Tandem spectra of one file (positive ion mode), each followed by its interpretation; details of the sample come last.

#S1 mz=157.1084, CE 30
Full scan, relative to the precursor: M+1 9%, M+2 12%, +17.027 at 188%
70.0653 / 5 = C4H8N+ loss of C2H5N3O | 72.0805 / 3 | 80.0495 / 2 | 86.0969 / 4 = C5H12N+ loss of CHN3O | 97.0763 / 47 = C5H9N2+ loss of CH4N2O | 112.0869 / 19 = C5H10N3+ loss of CH3NO | 115.0866 / 19 = C5H11N2O+ loss of CH2N2 | 123.0551 / 5 | 140.0819 / 100 = C6H10N3O+ loss of NH3 | 157.1086 / 76 = C6H13N4O+ (precursor)
Call: The ion is C6H13N4O+. RT 301 s.
Chance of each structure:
- 1-carbamimidoylpyrrolidine-2-carboxamide, N=C(N)N1CCCC1C(N)=O as [M+H]+ (5%)
- Arginine, NC(N)=NCCCC(N)C(=O)O as [M+H-H2O]+ (4%)
- 2-(2-oxopiperidin-3-yl)guanidine, NC(N)=NC1CCCNC1=O as [M+H]+ (3%)
- none of these (88%)

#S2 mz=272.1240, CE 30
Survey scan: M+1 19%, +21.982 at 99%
55.0547 / 2 | 56.0499 / 3 | 70.0290 / 2 | 70.0653 / 1 | 72.0808 / 28 = C4H10N+ | 85.0401 / 2 | 99.0555 / 16 = C4H7N2O+ loss of C7H11NO4 | 99.0920 / 1 | 127.0502 / 39 = C5H7N2O2+ loss of C6H11NO3 | 127.0864 / 9 = C6H11N2O+ loss of C5H7NO4 | 155.0454 / 3 | 155.0820 / 2 | 197.0922 / 19 = C9H13N2O3+ loss of C2H5NO2 | 208.1085 / 4 = C10H14N3O2+ loss of CH2O2 + H2O | 226.1187 / 100 = C10H16N3O3+ loss of CH2O2 | 254.1135 / 4 = C11H16N3O4+ loss of H2O | 272.1246 / 9 = C11H18N3O5+ (precursor)
Call: The ion is C11H18N3O5+. RT 302 s.

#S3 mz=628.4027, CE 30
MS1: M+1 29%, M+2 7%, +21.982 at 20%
55.0546 / 6 = C4H7+ | 72.0808 / 100 = C4H10N+ | 84.0449 / 12 = C4H6NO+ | 86.0969 / 28 = C5H12N+ | 101.0711 / 16 = C4H9N2O+ | 117.1023 / 16 = C5H13N2O+ | 118.0862 / 18 = C5H12NO2+ | 157.1337 / 55 = C8H17N2O+ | 182.1290 / 14 = C9H16N3O+ | 183.1132 / 16 = C9H15N2O2+ | 185.1287 / 60 = C9H17N2O2+ | 185.1654 / 5 = C10H21N2O+ | 200.1395 / 16 = C9H18N3O2+ | 210.1241 / 7 = C10H16N3O2+ | 211.1079 / 10 = C10H15N2O3+ | 211.1808 / 4 | 228.1345 / 64 = C10H18N3O3+ | 239.1757 / 10 = C13H23N2O2+ | 284.1969 / 33 = C14H26N3O3+ | 299.1720 / 5 = C13H23N4O4+ | 301.2228 / 7 = C14H29N4O3+ | 327.2029 / 31 = C15H27N4O4+ | 328.1872 / 8 = C15H26N3O5+ | 341.2178 / 5 | 345.2135 / 26 = C15H29N4O5+ | 383.2653 / 7 | 384.2596 / 4 = C17H38NO8+ | 395.2288 / 9 = C19H31N4O5+ | 398.2407 / 6 = C18H32N5O5+ | 412.2556 / 51 = C19H34N5O5+ | 444.2809 / 10 = C20H38N5O6+ loss of C9H16N2O2 | 466.3018 / 9 = C23H40N5O5+ loss of C6H14N2O3 | 483.3292 / 16 = C23H43N6O5+ loss of C6H11NO3 | 494.2979 / 13 = C24H40N5O6+ loss of C5H14N2O2 | 511.3245 / 55 = C24H43N6O6+ loss of C5H11NO2 | 628.4050 / 6 = C29H54N7O8+ (precursor)
Call: Likely formula C29H53N7O8 ([M+H]+, ion C29H54N7O8+). RT 302 s.

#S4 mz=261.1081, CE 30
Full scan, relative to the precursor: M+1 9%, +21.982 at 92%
84.0449 / 20 = C4H6NO+ loss of C6H11NO5 | 86.0605 / 22 = C4H8NO+ loss of C6H9NO5 | 102.0551 / 23 = C4H8NO2+ loss of C6H9NO4 | 114.0550 / 23 = C5H8NO2+ loss of C5H9NO4 | 130.0500 / 29 = C5H8NO3+ loss of C5H9NO3 | 148.0606 / 100 = C5H10NO4+ loss of C5H7NO2 | 219.0987 / 1
Call: The ion is C10H17N2O6+. Class: Carboxylic acids and derivatives. RT 302 s.

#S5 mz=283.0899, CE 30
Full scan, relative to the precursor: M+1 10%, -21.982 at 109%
124.0369 / 1 = C4H7NNaO2+ loss of C6H9NO4 | 136.0759 / 1 = C8H10NO+ loss of C2H6NNaO5 | 137.0796 / 1 | 152.0320 / 7 = C5H7NNaO3+ loss of C5H9NO3 | 154.0476 / 16 = C5H9NNaO3+ loss of C5H7NO3 | 170.0425 / 16 = C5H9NNaO4+ loss of C5H7NO2 | 237.0846 / 1 = C9H14N2NaO4+ loss of CH2O2 | 265.0799 / 4 = C10H14N2NaO5+ loss of H2O | 283.0901 / 100 = C10H16N2NaO6+ (precursor)
Call: Likely formula C10H16N2O6 ([M+Na]+, ion C10H16N2NaO6+). Another ion of the same compound would help confirm this. RT 302 s.

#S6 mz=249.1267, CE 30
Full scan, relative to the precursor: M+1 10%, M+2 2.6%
55.0546 / 6 = C4H7+ loss of C6H14N2O3S | 56.0498 / 1 = C3H6N+ loss of C7H15NO3S | 72.0808 / 100 = C4H10N+ valine immonium | 104.0529 / 3 = C4H10NS+ loss of C6H11NO3 | 133.0318 / 4 = C5H9O2S+ loss of C5H12N2O | 150.0585 / 26 = C5H12NO2S+ loss of C5H9NO | 155.1180 / 2 = C8H15N2O+ loss of C2H6O2S | 201.1233 / 1 = C9H17N2O3+ loss of CH4S | 203.1213 / 2 = C9H19N2OS+ loss of CH2O2 | 249.1267 / 14 = C10H21N2O3S+ (precursor)
Call: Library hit: CSCCC(NC(=O)C(N)C(C)C)C(=O)O; C10H20N2O3S; [M+H]+. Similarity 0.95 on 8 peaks. RT 303 s.

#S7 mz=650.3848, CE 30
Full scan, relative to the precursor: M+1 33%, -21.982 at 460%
70.0650 / 1 | 86.0969 / 1 | 104.1069 / 1 | 118.0857 / 1 | 127.0385 / 1 | 132.1022 / 1 | 151.0483 / 1 | 152.0321 / 1 | 169.0586 / 1 | 184.0742 / 2 | 201.8210 / 1 | 268.1274 / 2 | 278.1840 / 4 = C13H25N3NaO2+ | 305.1971 / 1 | 306.1797 / 2 = C14H25N3NaO3+ | 323.2082 / 1 | 324.1898 / 5 = C14H27N3NaO4+ | 354.3275 / 1 | 367.1967 / 2 | 390.2451 / 1 | 390.8535 / 1 | 402.4793 / 1 | 406.2430 / 11 | 406.3002 / 1 | 407.2267 / 4 = C18H32N4NaO5+ | 417.2076 / 1 | 434.2391 / 2 | 435.2209 / 3 | 452.2483 / 38 = C19H35N5NaO6+ loss of C10H18N2O2 | 505.3120 / 13 = C23H42N6NaO5+ loss of C6H11NO3 | 533.3055 / 1 | 534.2919 / 1 | 550.3306 / 1 | 551.3175 / 16 = C24H44N6NaO7+ loss of C5H9NO | 650.3856 / 100 = C29H53N7NaO8+ (precursor)
Call: Likely formula C29H53N7O8 ([M+Na]+, ion C29H53N7NaO8+). RT 303 s.

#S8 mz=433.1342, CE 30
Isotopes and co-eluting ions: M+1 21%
69.0335 / 1 | 81.0340 / 1 | 85.0289 / 5 = C4H5O2+ | 86.0971 / 2 | 97.0287 / 3 | 99.0442 / 2 | 103.0391 / 5 = C4H7O3+ | 109.0283 / 3 | 116.0705 / 2 | 120.0808 / 3 | 127.0390 / 100 = C6H7O3+ | 145.0496 / 4 = C6H9O4+ | 187.0603 / 2 | 263.1393 / 2 | 271.0796 / 1
Call: Likely formula C18H24O12 ([M+H]+, ion C18H25O12+). RT 304 s.
Chance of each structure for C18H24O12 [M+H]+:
- Licoagroside B, Cc1occc(=O)c1OC1OC(COC(=O)CC(C)(O)CC(=O)O)C(O)C(O)C1O (30%)
- none of these (70%)

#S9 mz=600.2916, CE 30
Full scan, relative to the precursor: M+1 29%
70.0652 / 14 = C4H8N+ | 72.0808 / 13 = C4H10N+ | 81.0340 / 3 | 84.0813 / 8 = C5H10N+ | 86.0969 / 7 = C5H12N+ | 110.0960 / 4 | 111.0440 / 8 = C6H7O2+ | 119.0496 / 5 = C8H7O+ | 147.0442 / 87 = C9H7O2+ | 150.0917 / 37 = C9H12NO+ | 171.1502 / 3 | 180.1020 / 32 = C10H14NO2+ | 198.1124 / 16 = C10H16NO3+ | 203.1172 / 4 | 204.1021 / 95 = C12H14NO2+ | 216.1231 / 22 = C10H18NO4+ | 229.1553 / 13 = C11H21N2O3+ | 230.1566 / 4 | 234.1338 / 10 = C10H20NO5+ | 273.1601 / 26 = C16H21N2O2+ | 275.1760 / 23 = C16H23N2O2+ | 292.2030 / 6 = C16H26N3O2+ | 340.1840 / 5 | 370.2119 / 11 = C21H28N3O3+ | 372.2320 / 5 = C26H30NO+ | 382.2124 / 11 = C22H28N3O3+ | 400.2231 / 16 = C22H30N3O4+ | 418.2330 / 6 = C22H32N3O5+ loss of C9H10O4 | 438.2394 / 21 = C25H32N3O4+ loss of C6H10O5 | 454.2536 / 3 | 516.2497 / 76 = C30H34N3O5+ loss of CH8O4 | 528.2487 / 11 = C31H34N3O5+ loss of H8O4 | 546.2604 / 100 = C31H36N3O6+ loss of 3 H2O | 564.2641 / 10 | 582.2800 / 31 = C31H40N3O8+ loss of H2O | 600.2922 / 66 = C31H42N3O9+ (precursor)
Call: Likely formula C31H41N3O9 ([M+H]+, ion C31H42N3O9+). RT 304 s.
Chance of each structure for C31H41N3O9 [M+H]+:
- O=C(C=Cc1ccc(O)cc1)NCCCN(CCCCNCC(=O)C(O)C(O)C(O)CO)C(=O)C=Cc1ccc(O)cc1 (in silico) (14%)
- none of these (86%)

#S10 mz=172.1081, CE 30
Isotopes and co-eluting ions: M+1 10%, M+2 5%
70.0652 / 12 = C4H8N+ loss of C3H6N2O2 | 94.0654 / 1 = C6H8N+ loss of CH6N2O2 | 112.0757 / 1 = C6H10NO+ loss of CH4N2O | 112.0867 / 1 = C5H10N3+ loss of C2H4O2 | 113.0708 / 1 = C5H9N2O+ loss of C2H5NO | 130.0863 / 20 = C6H12NO2+ loss of CH2N2 | 137.0712 / 1 = C7H9N2O+ loss of H2O + NH3 | 154.0975 / 7 = C7H12N3O+ loss of H2O | 155.0816 / 2 = C7H11N2O2+ loss of NH3 | 172.1081 / 100 = C7H14N3O2+ (precursor)
Call: Likely formula C7H13N3O2 ([M+H]+, ion C7H14N3O2+). RT 305 s.
Chance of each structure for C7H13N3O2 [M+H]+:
- 2-(1-carbamimidoylpyrrolidin-2-yl)acetic acid, N=C(N)N1CCCC1CC(=O)O (50%)
- none of these (50%)

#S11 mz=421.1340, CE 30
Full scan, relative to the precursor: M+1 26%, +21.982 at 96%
69.0336 / 2 | 70.0653 / 3 | 72.0806 / 2 | 84.0812 / 2 | 85.0291 / 3 = C4H5O2+ | 86.0609 / 1 | 86.0972 / 2 | 87.0444 / 2 = C4H7O2+ | 97.0290 / 3 = C5H5O2+ | 99.8620 / 1 | 115.0392 / 2 = C5H7O3+ | 116.8976 / 1 | 118.0848 / 1 | 127.0390 / 100 = C6H7O3+ | 133.0503 / 1 = C5H9O4+ | 138.0529 / 2 | 253.1539 / 4 | 271.8134 / 1 | 289.0912 / 7 = C12H17O8+ loss of C5H8O4 | 290.1181 / 1 | 290.3428 / 1 | 315.0343 / 1 | 350.2055 / 7
Call: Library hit: Cc1occc(=O)c1OC1OC(COC2OCC(O)(CO)C2O)C(O)C(O)C1O; C17H24O12; [M+H]+. Stereochemistry is not determined. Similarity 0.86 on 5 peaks. RT 306 s.

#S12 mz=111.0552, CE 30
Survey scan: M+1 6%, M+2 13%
56.0499 / 2 | 82.0530 / 38 | 83.0609 / 55 = C4H7N2+ loss of CO | 84.0449 / 2 | 111.0553 / 100 = C5H7N2O+ (precursor)
Call: Likely formula C5H6N2O ([M+H]+, ion C5H7N2O+). RT 307 s.
Chance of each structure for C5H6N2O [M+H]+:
- Imidazole-4-acetaldehyde, O=CCc1c[nH]cn1 (46%)
- none of these (54%)

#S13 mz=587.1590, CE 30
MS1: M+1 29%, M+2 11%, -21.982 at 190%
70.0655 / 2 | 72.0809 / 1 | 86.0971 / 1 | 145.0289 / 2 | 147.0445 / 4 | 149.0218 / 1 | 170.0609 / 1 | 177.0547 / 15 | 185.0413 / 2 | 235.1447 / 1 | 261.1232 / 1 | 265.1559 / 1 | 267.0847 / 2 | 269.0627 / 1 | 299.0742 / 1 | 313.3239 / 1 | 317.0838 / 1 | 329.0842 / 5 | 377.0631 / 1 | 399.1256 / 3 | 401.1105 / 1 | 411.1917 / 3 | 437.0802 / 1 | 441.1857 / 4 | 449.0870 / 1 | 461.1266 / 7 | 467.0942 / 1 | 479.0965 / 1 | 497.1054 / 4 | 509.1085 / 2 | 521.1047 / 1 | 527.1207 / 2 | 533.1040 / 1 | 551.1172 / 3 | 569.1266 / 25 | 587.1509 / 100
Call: No confident match or formula. RT 308 s.

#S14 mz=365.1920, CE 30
58.0655 / 7 = C3H8N+ | 64.9231 / 2 | 70.0652 / 14 = C4H8N+ | 71.0685 / 4 | 85.0291 / 6 = C4H5O2+ | 86.0605 / 40 = C4H8NO+ | 86.0970 / 33 = C5H12N+ | 97.0534 / 2 | 122.0602 / 5 = C7H8NO+ | 128.1070 / 44 = C7H14NO+ | 132.1022 / 15 = C6H14NO2+ | 157.1343 / 2 | 171.1137 / 3 | 188.0922 / 3 | 199.1449 / 8 = C10H19N2O2+ loss of C5H10O6 | 203.1391 / 35 = C9H19N2O3+ loss of C6H10O5 | 216.1437 / 3 | 227.1397 / 5 = C11H19N2O3+ loss of C4H10O5 | 236.0744 / 3 | 245.1497 / 100 = C11H21N2O4+ loss of C4H8O4 | 264.1435 / 7 = C11H22NO6+ loss of C4H7NO2 | 281.1490 / 27 = C14H21N2O4+ loss of CH8O4 | 329.1722 / 9 | 347.1821 / 6 = C15H27N2O7+ loss of H2O | 365.1909 / 19 = C15H29N2O8+ (precursor)
Call: Likely formula C15H28N2O8 ([M+H]+, ion C15H29N2O8+). RT 309 s.

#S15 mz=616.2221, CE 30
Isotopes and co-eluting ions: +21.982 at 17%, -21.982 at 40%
70.0654 / 3 | 86.0967 / 7 = C5H12N+ | 130.0657 / 1 | 143.1180 / 2 | 148.0040 / 35 | 159.0915 / 4 | 171.1123 / 1 | 181.0497 / 5 = C9H9O4+ | 184.0737 / 2 | 209.8712 / 3 | 228.1343 / 2 | 229.1549 / 2 | 256.1472 / 2 | 292.9818 / 1 | 316.1257 / 2 | 333.1583 / 1 | 336.2334 / 1 | 375.2298 / 7 | 393.2399 / 36 | 411.1870 / 2 | 411.2508 / 56 = C24H36NaO4+ | 481.2744 / 3 | 482.2336 / 3 | 500.2419 / 4 | 518.2551 / 21 = C26H41NNaO6S+ loss of H2O4S | 536.2653 / 100 = C26H43NNaO7S+ loss of SO3 | 536.3615 / 3 | 598.3534 / 2
Call: Likely formula C26H43NO10S2 ([M+Na]+, ion C26H43NNaO10S2+). Class: Steroids and steroid derivatives. RT 310 s.
Chance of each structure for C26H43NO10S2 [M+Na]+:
- CC(CCC(=O)NCCS(=O)(=O)O)C1CCC2C3C(=O)CC4CC(OS(=O)(=O)O)CCC4(C)C3CC(O)C12C (in silico) (7%)
- CC(CCC(=O)NCCS(=O)(=O)O)C1CCC2C3C(OS(=O)(=O)O)CC4CC(=O)CCC4(C)C3CC(O)C12C (in silico) (4%)
- none of these (89%)

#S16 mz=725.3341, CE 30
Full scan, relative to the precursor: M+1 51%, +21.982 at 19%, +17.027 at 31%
86.0969 / 28 = C5H12N+ | 126.0223 / 16 | 132.1021 / 26 = C6H14NO2+ | 132.9300 / 3 | 208.0636 / 9 | 227.1435 / 10 | 229.1594 / 4 | 235.1488 / 7 | 253.1594 / 7 | 279.1777 / 4 | 279.2130 / 4 | 317.2260 / 13 | 335.2376 / 43 | 353.2474 / 8 | 378.1765 / 4 | 460.2517 / 43 | 478.2623 / 100 | 496.2749 / 22 | 514.2837 / 34 | 538.7023 / 3 | 638.8077 / 4 | 645.3811 / 15
Call: Formula only (level 4): C31H43F3N10O7, [M+H]+. RT 310 s.

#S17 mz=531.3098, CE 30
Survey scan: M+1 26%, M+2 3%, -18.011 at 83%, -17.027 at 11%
126.0220 / 19 = C2H8NO3S+ | 157.1011 / 2 | 183.1169 / 3 | 185.0966 / 2 | 185.1326 / 2 | 197.1331 / 2 | 199.1482 / 5 = C15H19+ | 208.0640 / 12 = C7H14NO4S+ | 209.1326 / 6 | 211.1480 / 2 | 223.1480 / 2 | 225.1639 / 4 | 227.1432 / 12 = C16H19O+ | 229.1589 / 3 | 235.1481 / 10 | 241.1590 / 2 | 243.1748 / 2 | 248.0959 / 2 | 249.1633 / 2 | 253.1589 / 11 | 261.1636 / 2 | 267.1749 / 2 | 275.1798 / 2 | 279.1746 / 2 | 283.2054 / 2 | 291.2099 / 2 | 293.1895 / 2 | 317.2266 / 18 | 335.2368 / 53 | 352.1571 / 2 | 353.2477 / 9 | 378.1740 / 5 | 460.2516 / 57 = C26H38NO4S+ loss of H9NO3 | 478.2623 / 100 = C26H40NO5S+ loss of 2 H2O + NH3 | 496.2728 / 20 = C26H42NO6S+ loss of H2O + NH3 | 514.2834 / 27 = C26H44NO7S+ loss of NH3
Call: The ion is C26H47N2O7S+. RT 311 s.

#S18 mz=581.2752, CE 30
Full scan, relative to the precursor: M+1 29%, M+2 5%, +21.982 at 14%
55.0545 / 3 | 56.0498 / 12 = C3H6N+ | 70.0652 / 2 | 72.0808 / 53 = C4H10N+ | 87.0557 / 4 | 104.0530 / 13 = C4H10NS+ | 120.0807 / 5 = C8H10N+ | 125.0707 / 5 = C6H9N2O+ | 143.1179 / 5 = C7H15N2O+ | 153.0657 / 10 = C7H9N2O2+ | 159.0589 / 3 | 166.0867 / 13 = C9H12NO2+ | 170.0925 / 63 = C7H12N3O2+ | 171.1130 / 15 = C8H15N2O2+ | 173.0735 / 2 | 201.0694 / 4 | 203.1225 / 3 | 211.0663 / 3 | 218.0959 / 47 | 229.0639 / 5 = C9H13N2O3S+ | 231.1175 / 2 | 237.1232 / 8 = C12H17N2O3+ | 240.1169 / 13 = C11H18N3OS+ | 246.0618 / 3 | 246.0909 / 75 | 286.1223 / 7 | 310.1221 / 4 | 317.1265 / 3 | 317.1653 / 6 | 327.1498 / 4 | 328.1336 / 6 = C14H22N3O4S+ | 336.1912 / 12 | 345.1592 / 100 = C14H25N4O4S+ | 345.2083 / 3 | 399.1688 / 4 | 416.1966 / 18
Call: Likely formula C26H40N6O7S ([M+H]+, ion C26H41N6O7S+). Class: Carboxylic acids and derivatives. RT 311 s.
Chance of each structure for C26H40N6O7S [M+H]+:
- CSCCC(NC(=O)C(N)CC(N)=O)C(=O)NC(C(=O)NC(C)C(=O)NC(Cc1ccccc1)C(=O)O)C(C)C (in silico) (20%)
- none of these (80%)

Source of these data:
Instrument: Thermo Q Exactive HF hybrid Orbitrap
Run type: pooled QC
Sample metadata: chromatography: HILIC; XBridge BEH Amide (100 x 2.1mm,2.5um); material: Feces
Title: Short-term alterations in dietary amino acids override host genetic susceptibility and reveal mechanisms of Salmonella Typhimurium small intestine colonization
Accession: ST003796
